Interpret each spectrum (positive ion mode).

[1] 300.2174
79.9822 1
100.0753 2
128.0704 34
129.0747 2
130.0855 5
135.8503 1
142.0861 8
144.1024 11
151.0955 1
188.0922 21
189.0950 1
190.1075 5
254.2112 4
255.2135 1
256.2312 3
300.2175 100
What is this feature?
Peaks explained: 254.2112 C15H28NO2+, 190.1075 C8H16NO4+, 188.0922 C8H14NO4+, 142.0861 C7H12NO2+, 130.0855 C6H12NO2+, 128.0704 C6H10NO2+. Likely formula C16H29NO4 ([M+H]+, ion C16H30NO4+). Likely class: Carboxylic acids and derivatives. (p = 0.96). Retention 2.8 min.
Chance of each structure for C16H29NO4 [M+H]+: 4-(2-ethylhexoxy)-4-oxo-2-pyrrolidin-1-ylbutanoic acid, CCCCC(CC)COC(=O)CC(C(=O)O)N1CCCC1: 0.22 | CCCCC(CC)COC(=O)CCN1CCCC1C(=O)O (in silico): 0.08 | other: 0.70

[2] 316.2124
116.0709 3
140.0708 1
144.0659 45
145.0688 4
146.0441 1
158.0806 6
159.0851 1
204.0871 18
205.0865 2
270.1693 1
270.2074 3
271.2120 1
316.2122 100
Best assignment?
Main product ions: 204.0871 C8H14NO5+, 144.0659 C6H10NO3+. Likely formula C16H29NO5 ([M+H]+, ion C16H30NO5+). Likely class: Carboxylic acids and derivatives. (p = 0.99). Retention 2.7 min.

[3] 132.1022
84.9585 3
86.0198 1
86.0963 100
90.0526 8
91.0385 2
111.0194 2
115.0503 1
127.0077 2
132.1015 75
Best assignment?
Likely formula C6H13NO2 ([M+H]+, ion C6H14NO2+). Likely class: Carboxylic acids and derivatives. (p = 0.98). Retention 0.4 min.
Chance of each structure for C6H13NO2 [M+H]+: Leucine, CC(C)CC(N)C(=O)O: 0.32 | Isoleucine, CCC(C)C(N)C(=O)O: 0.06 | other: 0.62

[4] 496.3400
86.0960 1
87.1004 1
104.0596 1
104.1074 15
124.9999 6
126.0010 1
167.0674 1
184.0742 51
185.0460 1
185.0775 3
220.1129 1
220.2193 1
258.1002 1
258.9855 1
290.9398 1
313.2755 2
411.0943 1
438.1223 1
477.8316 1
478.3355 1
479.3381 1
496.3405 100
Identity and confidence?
lysophosphatidylcholine; LPC 16:0; C24H50NO7P; [M+H]+. Retention 4.5 min.

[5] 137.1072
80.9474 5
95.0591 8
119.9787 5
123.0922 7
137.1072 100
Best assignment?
Likely formula C8H12N2 ([M+H]+, ion C8H13N2+). (p = 0.98). Retention 14.4 min.
Chance of each structure for C8H12N2 [M+H]+: 2-Isopropyl-5-methylpyrazine, Cc1cnc(C(C)C)cn1: 0.38 | other: 0.62

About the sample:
Source: Mus musculus
Acquired on: Bruker impact HD (Q-TOF)
Time: embryonic day 15.5
Project: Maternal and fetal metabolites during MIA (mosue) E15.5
Keywords: pregnancy, microbiome, fetomaternal, E15.5
